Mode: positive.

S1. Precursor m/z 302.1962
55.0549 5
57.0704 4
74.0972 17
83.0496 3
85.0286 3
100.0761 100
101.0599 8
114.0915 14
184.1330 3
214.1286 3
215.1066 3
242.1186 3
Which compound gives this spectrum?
Ion formula C15H28NO5+; adduct and structure open. It comes off at 342 s.
Annotated peaks: 55.0549 C4H7+; 57.0704 C4H9+; 74.0972 C4H12N+; 100.0761 C5H10NO+; 101.0599 C5H9O2+; 114.0915 C6H12NO+

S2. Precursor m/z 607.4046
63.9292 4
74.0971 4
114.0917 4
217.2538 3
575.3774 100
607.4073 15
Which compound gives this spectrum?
No annotation. It comes off at 339 s.

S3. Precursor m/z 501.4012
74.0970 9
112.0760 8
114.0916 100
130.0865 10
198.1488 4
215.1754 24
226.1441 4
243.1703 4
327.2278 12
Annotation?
Ion formula C26H53N4O5+; adduct and structure open. Another ion of the same compound would help confirm this. It comes off at 346 s.
Annotated peaks: 74.0970 C4H12N+; 112.0760 C6H10NO+; 114.0916 C6H12NO+; 130.0865 C6H12NO2+; 215.1754 C11H23N2O2+; 226.1441 C12H20NO3+

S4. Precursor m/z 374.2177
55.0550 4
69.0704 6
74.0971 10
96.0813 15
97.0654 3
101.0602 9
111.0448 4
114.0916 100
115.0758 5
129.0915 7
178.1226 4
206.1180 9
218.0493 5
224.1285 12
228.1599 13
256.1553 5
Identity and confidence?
C18H32NO7+; most likely C18H31NO7 as [M+H]+. No structure assigned. It comes off at 349 s.
Annotated peaks: 69.0704 C5H9+; 74.0971 C4H12N+; 96.0813 C6H10N+; 101.0602 C5H9O2+; 114.0916 C6H12NO+; 115.0758 C6H11O2+; 129.0915 C7H13O2+; 224.1285 C12H18NO3+; 228.1599 C12H22NO3+; 256.1553 C13H22NO4+

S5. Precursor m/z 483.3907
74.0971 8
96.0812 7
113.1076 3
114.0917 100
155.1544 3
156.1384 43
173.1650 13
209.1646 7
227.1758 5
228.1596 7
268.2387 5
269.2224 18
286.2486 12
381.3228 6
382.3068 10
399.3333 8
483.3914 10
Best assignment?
C26H51N4O4+; most likely C26H50N4O4 as [M+H]+. No structure assigned. It comes off at 347 s.
Annotated peaks: 74.0971 C4H12N+; 96.0812 C6H10N+; 114.0917 C6H12NO+; 156.1384 C9H18NO+; 173.1650 C9H21N2O+; 209.1646 C12H21N2O+; 227.1758 C12H23N2O2+; 228.1596 C12H22NO3+; 268.2387 C15H30N3O+; 269.2224 C15H29N2O2+; 381.3228 C21H41N4O2+; 382.3068 C21H40N3O3+; 399.3333 C21H43N4O3+ (C5H8O lost); 483.3914 C26H51N4O4+ precursor

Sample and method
Source given for the study: environmental samples
Instrument: Q Exactive
Preparation in this study: PPL solid-phase extraction of seawater DOM; stored at -80 C for two months; untargeted LC-MS/MS in positive mode on Q Exactive.
Setting: shipboard incubation experiment
Material: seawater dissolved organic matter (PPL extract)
Method: LC-MS/MS positive mode, Q Exactive
Title: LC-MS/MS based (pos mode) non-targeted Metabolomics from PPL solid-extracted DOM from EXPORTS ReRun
Tags: dom, EXPORTS, Marine Metabolomics
Repository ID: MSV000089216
